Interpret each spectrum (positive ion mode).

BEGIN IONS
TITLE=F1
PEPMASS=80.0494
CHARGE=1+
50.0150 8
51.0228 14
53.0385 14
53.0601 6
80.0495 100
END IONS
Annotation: The ion is C5H6N+. Estimated probability 1.00. Retention time: 16.4 min.
Peaks:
80.0495 = precursor
53.0385 = C4H5+
51.0228 = C4H3+
50.0150 = C4H2+•

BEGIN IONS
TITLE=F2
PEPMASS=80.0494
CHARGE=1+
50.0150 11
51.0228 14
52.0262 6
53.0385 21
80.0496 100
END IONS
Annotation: The ion is C5H6N+. Estimated probability 1.00. Retention time: 16.4 min.
Peaks:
80.0496 = precursor
53.0385 = C4H5+
51.0228 = C4H3+
50.0150 = C4H2+•

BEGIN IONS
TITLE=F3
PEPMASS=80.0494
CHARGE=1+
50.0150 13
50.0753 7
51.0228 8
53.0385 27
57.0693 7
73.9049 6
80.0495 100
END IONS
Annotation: The ion is C5H6N+. Estimated probability 1.00. Retention time: 16.5 min.
Peaks:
80.0495 = precursor
53.0385 = C4H5+
51.0228 = C4H3+
50.0150 = C4H2+•

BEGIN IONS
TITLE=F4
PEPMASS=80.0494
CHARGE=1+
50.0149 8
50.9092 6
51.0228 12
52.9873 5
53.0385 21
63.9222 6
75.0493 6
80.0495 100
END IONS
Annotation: The ion is C5H6N+. Estimated probability 1.00. Retention time: 17.0 min.
Peaks:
80.0495 = precursor
53.0385 = C4H5+
51.0228 = C4H3+
50.0149 = C4H2+•

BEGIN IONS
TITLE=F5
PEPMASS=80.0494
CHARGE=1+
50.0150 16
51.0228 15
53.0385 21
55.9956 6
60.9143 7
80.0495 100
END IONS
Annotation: The ion is C5H6N+. Estimated probability 1.00. Retention time: 17.1 min.
Peaks:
80.0495 = precursor
53.0385 = C4H5+
51.0228 = C4H3+
50.0150 = C4H2+•

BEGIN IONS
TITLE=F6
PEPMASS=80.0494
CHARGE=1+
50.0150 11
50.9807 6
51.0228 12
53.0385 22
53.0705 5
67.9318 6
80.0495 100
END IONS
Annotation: The ion is C5H6N+. Estimated probability 1.00. Retention time: 17.6 min.
Peaks:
80.0495 = precursor
53.0385 = C4H5+
51.0228 = C4H3+
50.0150 = C4H2+•

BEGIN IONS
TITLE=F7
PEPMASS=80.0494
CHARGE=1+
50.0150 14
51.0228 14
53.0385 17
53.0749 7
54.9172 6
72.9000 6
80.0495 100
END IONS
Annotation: The ion is C5H6N+. Estimated probability 1.00. Retention time: 17.7 min.
Peaks:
80.0495 = precursor
53.0385 = C4H5+
51.0228 = C4H3+
50.0150 = C4H2+•

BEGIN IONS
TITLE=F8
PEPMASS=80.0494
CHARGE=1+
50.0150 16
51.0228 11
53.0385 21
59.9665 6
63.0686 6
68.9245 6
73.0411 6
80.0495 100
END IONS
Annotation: The ion is C5H6N+. Estimated probability 1.00. Retention time: 18.1 min.
Peaks:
80.0495 = precursor
53.0385 = C4H5+
51.0228 = C4H3+
50.0150 = C4H2+•

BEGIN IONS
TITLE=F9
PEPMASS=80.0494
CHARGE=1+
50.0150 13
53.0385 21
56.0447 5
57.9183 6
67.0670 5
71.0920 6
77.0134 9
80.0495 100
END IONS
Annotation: The ion is C5H6N+. Estimated probability 0.97. Retention time: 18.1 min.
Peaks:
80.0495 = precursor
53.0385 = C4H5+
50.0150 = C4H2+•

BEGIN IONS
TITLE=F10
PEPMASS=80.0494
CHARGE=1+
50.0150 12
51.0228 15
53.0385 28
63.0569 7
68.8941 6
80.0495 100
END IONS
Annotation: The ion is C5H6N+. Estimated probability 1.00. Retention time: 18.4 min.
Peaks:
80.0495 = precursor
53.0385 = C4H5+
51.0228 = C4H3+
50.0150 = C4H2+•

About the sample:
Organism or sample type: Homo sapiens
Mass spectrometer: Q Exactive-GC Orbitrap-MS/MS
Preparation in this study: Plasma reference material analysed by GC-Orbitrap-MS (Q Exactive GC) with EI, PCI and NCI modes.
Material: pooled plasma (NIST SRM 1950)
Title: HRGC-EI-MS HRGC-PCI-MS HRGC-NCI-MS oF NIST SRM 1950 Human Plasma
